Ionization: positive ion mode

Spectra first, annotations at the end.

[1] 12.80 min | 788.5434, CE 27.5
[55.0545,9%] "C4H7+"
[57.0701,19%] "C4H9+"
[67.0543,36%] "C5H7+"
[69.0699,14%] "C5H9+"
[71.0855,18%] "C5H11+"
[79.0542,13%] "C6H7+"
[81.0698,44%] "C6H9+"
[83.0854,10%] "C6H11+"
[85.1010,11%] "C6H13+"
[86.0963,20%]
[88.0392,9%] "C3H6NO2+"
[91.0541,8%] "C7H7+"
[93.0698,11%] "C7H9+"
[95.0854,42%] "C7H11+"
[97.1010,13%] "C7H13+"
[109.1010,21%] "C8H13+"
[116.0704,10%] "C5H10NO2+"
[121.1008,9%]
[123.1164,9%]
[184.0732,100%]
[350.2680,8%] "C21H36NO3+"
[603.5333,60%] "C39H71O4+"
[2] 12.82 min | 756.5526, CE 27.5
[86.0963,14%] "C5H12N+"
[124.9997,5%] "C2H6O4P+"
[184.0731,100%]
[3] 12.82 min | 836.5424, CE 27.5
[67.0543,64%] "C5H7+"
[69.0698,33%] "C5H9+"
[71.0854,50%] "C5H11+"
[79.0542,52%] "C6H7+"
[81.0699,81%] "C6H9+"
[85.1010,34%] "C6H13+"
[88.0391,25%] "C3H6NO2+"
[91.0542,100%] "C7H7+"
[93.0697,59%] "C7H9+"
[95.0854,74%] "C7H11+"
[105.0698,43%] "C8H9+"
[107.0854,22%] "C8H11+"
[109.1011,38%] "C8H13+"
[117.0696,46%] "C9H9+"
[119.0855,39%] "C9H11+"
[129.0699,31%] "C10H9+"
[131.0853,37%] "C10H11+"
[145.1011,22%] "C11H13+"
[184.0728,71%]
[207.9976,33%]
[341.3037,44%] "C21H41O3+"
[651.5317,76%]
[4] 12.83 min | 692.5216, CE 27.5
[86.0963,12%] "C5H12N+"
[124.9998,5%] "C2H6O4P+"
[184.0732,100%]
[185.0770,6%]
[507.4031,4%]
[5] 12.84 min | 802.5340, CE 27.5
[86.0963,22%] "C5H12N+"
[124.9998,7%]
[146.9815,13%] "C2H5NaO4P+"
[184.0732,100%]
[6] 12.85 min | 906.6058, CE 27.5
[67.0542,24%] "C5H7+"
[69.0697,9%] "C5H9+"
[71.0854,24%] "C5H11+"
[79.0541,9%] "C6H7+"
[81.0698,33%] "C6H9+"
[83.0855,11%] "C6H11+"
[85.1010,16%] "C6H13+"
[91.0541,10%] "C7H7+"
[93.0697,15%] "C7H9+"
[95.0853,32%] "C7H11+"
[97.0649,8%] "C6H9O+"
[97.1010,9%] "C7H13+"
[107.0854,12%] "C8H11+"
[109.1011,15%] "C8H13+"
[121.1009,17%]
[123.1161,8%]
[135.1165,10%] "C10H15+"
[184.0732,34%]
[341.3045,59%] "C21H41O3+"
[629.4570,9%]
[629.5489,100%] "C41H73O4+"
[630.5497,15%]
[7] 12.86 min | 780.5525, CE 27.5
[86.0963,13%] "C5H12N+"
[124.9997,5%] "C2H6O4P+"
[184.0732,100%]
[8] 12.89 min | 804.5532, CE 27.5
[60.0809,3%]
[86.0963,16%] "C5H12N+"
[124.9997,7%] "C2H6O4P+"
[184.0731,100%]
[9] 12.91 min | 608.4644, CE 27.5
[60.0810,4%] "C3H10N+"
[86.0963,14%] "C5H12N+"
[104.1068,19%] "C5H14NO+"
[124.9997,5%] "C2H6O4P+"
[184.0732,100%]
[185.0767,6%]
[10] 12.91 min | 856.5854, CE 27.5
[60.0810,3%]
[86.0963,16%] "C5H12N+"
[124.9997,8%] "C2H6O4P+"
[184.0732,100%]
[11] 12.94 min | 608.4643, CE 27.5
[60.0810,3%]
[86.0963,14%] "C5H12N+"
[104.1068,18%] "C5H14NO+"
[124.9996,6%] "C2H6O4P+"
[184.0732,100%]
[185.0768,5%]
[12] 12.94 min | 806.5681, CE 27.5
[86.0963,14%] "C5H12N+"
[124.9996,6%] "C2H6O4P+"
[184.0731,100%]
[13] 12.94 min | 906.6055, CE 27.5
[67.0543,13%] "C5H7+"
[68.8951,17%]
[69.0698,8%] "C5H9+"
[69.9497,6%]
[71.0855,12%] "C5H11+"
[79.0542,10%] "C6H7+"
[81.0697,21%] "C6H9+"
[83.0852,6%] "C6H11+"
[85.1011,8%] "C6H13+"
[91.0539,9%] "C7H7+"
[93.0699,22%] "C7H9+"
[95.0853,25%] "C7H11+"
[97.1010,6%] "C7H13+"
[107.0855,9%] "C8H11+"
[109.1011,10%] "C8H13+"
[119.0854,6%] "C9H11+"
[121.1011,7%]
[131.0852,6%] "C10H11+"
[184.0736,20%]
[341.3049,8%] "C21H41O3+"
[629.5492,100%] "C41H73O4+"
[630.5514,15%]
[14] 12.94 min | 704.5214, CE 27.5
[86.0963,13%] "C5H12N+"
[91.0541,3%]
[124.9997,5%] "C2H6O4P+"
[184.0732,100%]
[185.0765,4%]
[341.3049,3%]
[519.4030,6%]
[15] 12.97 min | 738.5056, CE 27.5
[86.0963,16%] "C5H12N+"
[124.9996,6%] "C2H6O4P+"
[184.0731,100%]
[313.2732,3%]
[16] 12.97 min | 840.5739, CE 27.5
[67.0543,39%] "C5H7+"
[69.0699,15%] "C5H9+"
[71.0856,30%] "C5H11+"
[79.0541,18%] "C6H7+"
[81.0698,43%] "C6H9+"
[83.0853,13%] "C6H11+"
[85.1011,22%] "C6H13+"
[86.0963,15%] "C5H12N+"
[88.0392,83%] "C3H6NO2+"
[91.0541,38%] "C7H7+"
[93.0696,18%] "C7H9+"
[95.0853,38%] "C7H11+"
[97.1009,13%] "C7H13+"
[105.0698,28%] "C8H9+"
[109.1009,20%] "C8H13+"
[116.0704,100%] "C5H10NO2+"
[119.0854,25%] "C9H11+"
[133.1009,15%] "C10H13+"
[184.0732,97%]
[203.1792,15%] "C15H23+"
[341.3045,98%] "C21H41O3+"
[627.5338,25%] "C41H71O4+"
[17] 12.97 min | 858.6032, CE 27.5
[60.0810,4%]
[86.0963,16%] "C5H12N+"
[88.0392,8%] "C3H6NO2+"
[95.0854,4%]
[116.0704,11%] "C5H10NO2+"
[124.9995,8%] "C2H6O4P+"
[184.0732,100%]
[185.0764,4%]
[341.3043,6%] "C21H41O3+"
[342.3075,5%]
[628.5378,6%]
[18] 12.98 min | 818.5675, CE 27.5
[86.0963,17%] "C5H12N+"
[124.9997,7%] "C2H6O4P+"
[184.0732,100%]
[19] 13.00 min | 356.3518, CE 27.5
[57.0698,3%]
[282.3152,63%] "C19H40N+ (loss of C3H6O2)"
[283.3184,5%]
[312.3255,100%] "C20H42NO+ (loss of C2H4O)"
[313.3286,10%]
[356.3516,67%] "precursor"
[20] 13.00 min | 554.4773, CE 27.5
[55.0544,5%] "C4H7+"
[57.0701,13%] "C4H9+"
[67.0543,10%] "C5H7+"
[69.0698,7%] "C5H9+"
[71.0856,9%] "C5H11+"
[81.0697,16%] "C6H9+"
[83.0854,12%] "C6H11+"
[85.1009,6%] "C6H13+"
[95.0853,31%] "C7H11+"
[97.1010,5%] "C7H13+"
[109.1009,17%] "C8H13+"
[135.1168,4%] "C10H15+"
[183.1745,9%] "C12H23O+"
[184.0733,5%]
[245.2266,5%] "C18H29+"
[257.2108,100%] "C15H29O3+"
[258.2139,6%]
[263.2369,8%] "C18H31O+"
[337.2731,65%] "C21H37O3+"
[384.2234,4%]
[413.2679,9%]
[519.4420,18%]
[21] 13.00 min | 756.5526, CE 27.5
[86.0963,13%] "C5H12N+"
[124.9997,5%] "C2H6O4P+"
[184.0731,100%]
[22] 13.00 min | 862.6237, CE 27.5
[184.0734,17%]
[252.2687,10%] "C17H34N+"
[264.2682,100%] "C18H34N+"
[265.2722,7%]
[282.2790,9%] "C18H36NO+"
[520.5064,17%]
[23] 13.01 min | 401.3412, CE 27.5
[81.0698,34%] "C6H9+"
[83.0854,18%] "C6H11+"
[95.0854,50%] "C7H11+"
[107.0853,17%] "C8H11+"
[109.1011,30%] "C8H13+"
[119.0854,18%] "C9H11+"
[121.1011,20%]
[123.1166,19%]
[133.1009,20%] "C10H13+"
[135.1167,21%] "C10H15+"
[145.1011,28%] "C11H13+"
[147.1166,26%] "C11H15+"
[149.1324,17%] "C11H17+"
[157.1011,30%] "C12H13+"
[159.1167,36%] "C12H15+"
[161.1324,19%] "C12H17+"
[171.1168,18%] "C13H15+"
[173.1323,17%] "C13H17+"
[189.1272,18%] "C13H17O+"
[365.3196,67%] "C27H41+ (loss of 2 H2O)"
[383.3304,100%] "C27H43O+ (loss of H2O)"
[401.3397,52%] "precursor"
[24] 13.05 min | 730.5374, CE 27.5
[86.0963,14%] "C5H12N+"
[124.9997,6%] "C2H6O4P+"
[184.0732,100%]
[25] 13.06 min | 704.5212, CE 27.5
[57.0701,3%]
[86.0963,12%] "C5H12N+"
[91.0541,4%] "C7H7+"
[124.9997,5%] "C2H6O4P+"
[184.0732,100%]
[185.0769,5%]
[341.3049,3%]
[519.4034,7%]

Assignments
1 (788.5434): [M+H]+ of PS 36:2, C42H78NO10P (rule-based lipid annotation).
2 (756.5526): Level 3: PC 34:3 | C42H78NO8P | [M+H]+. Only the total of carbons and double bonds is known.
3 (836.5424): Lipid: PS 40:6 (C46H78NO10P, [M+H]+). Only the total of carbons and double bonds is known.
4 (692.5216): PC 29:0, C37H74NO8P, [M+H]+; phosphatidylcholine by its class-specific fragments.
5 (802.5340): Ion formula C44H78NNaO8P+; adduct and structure open. Class: Glycerophospholipids. This ion alone may not settle the call. (p = 0.94)
6 (906.6058): phosphatidylinositol; PI 38:3; C47H85O13P; [M+NH4]+. Only the total of carbons and double bonds is known.
7 (780.5525): PC 36:5, C44H78NO8P, [M+H]+; phosphatidylcholine by its class-specific fragments. Only the total of carbons and double bonds is known.
8 (804.5532): Lipid: PC 38:7 (C46H78NO8P, [M+H]+). Sum composition; the individual chains are not resolved.
9 (608.4644): [M+H]+ of LPC 24:0, C32H66NO7P (rule-based lipid annotation).
10 (856.5854): Fragments are those of a phosphatidylcholine. Mass fits PC 42:9, C50H82NO8P, as [M+H]+.
11 (608.4643): Fragments are those of a lysophosphatidylcholine. Mass fits LPC 24:0, C32H66NO7P, as [M+H]+. Branching and the place of the chain on the backbone are not determined.
12 (806.5681): Level 3: PC 38:6 | C46H80NO8P | [M+H]+.
13 (906.6055): Lipid: PI 38:3 (C47H85O13P, [M+NH4]+).
14 (704.5214): PC 30:1, C38H74NO8P, [M+H]+; phosphatidylcholine by its class-specific fragments. Only the total of carbons and double bonds is known.
15 (738.5056): Ion formula C41H73NO8P+; adduct and structure open. Class: Glycerophospholipids.
16 (840.5739): Lipid PS 40:4 (C46H82NO10P, [M+H]+); chains and positions are not fixed. (p = 0.93)
17 (858.6032): Lipid: PC 42:8 (C50H84NO8P, [M+H]+).
18 (818.5675): Ion formula C47H81NO8P+; adduct and structure open. Class: Glycerophospholipids. (p = 0.94)
19 (356.3518): Ion formula C22H46NO2+; adduct and structure open. (p = 0.99)
20 (554.4773): [M+NH4]+ of DG 12:0_18:2, C33H60O5 (rule-based lipid annotation).
21 (756.5526): Fragments are those of a phosphatidylcholine. Mass fits PC 34:3, C42H78NO8P, as [M+H]+.
22 (862.6237): Tentative: Hex2Cer 18:1;O2/16:0 (C46H87NO13, [M+H]+). Double-bond positions are not determined. Class: dihexosylceramide.
23 (401.3412): Ion formula C27H45O2+; adduct and structure open. Class: Steroids and steroid derivatives. (p = 0.99).
Structure candidates for C27H44O2 [M+H]+, most likely first: CC(C)CCCC(C)C1CCC2C3C(C=O)=C4CC(O)CCC4(C)C3CCC12C 0.10 | CC(C)CCCC(C)C1CCC2C3C4OC4C4=CC(O)CCC4(C)C3CCC12C 0.09 | CC(C)CCCC(C)C1CCC2C3C=CC45OC4C(O)CCC5(C)C3CCC12C 0.09 | alfacalcidol, C=C1C(=CC=C2CCCC3(C)C2CCC3C(C)CCCC(C)C)CC(O)CC1O 0.06 | 7-Dehydrocholesterol 5,6-oxide, CC(C)CCCC(C)C1CCC2C3=CC4OC45CC(O)CCC5(C)C3CCC21C 0.05 | other 0.61
24 (730.5374): PC 32:2, C40H76NO8P, [M+H]+; phosphatidylcholine by its class-specific fragments. Only the total of carbons and double bonds is known.
25 (704.5212): [M+H]+ of PC 30:1, C38H74NO8P (rule-based lipid annotation). Sum composition; the individual chains are not resolved.
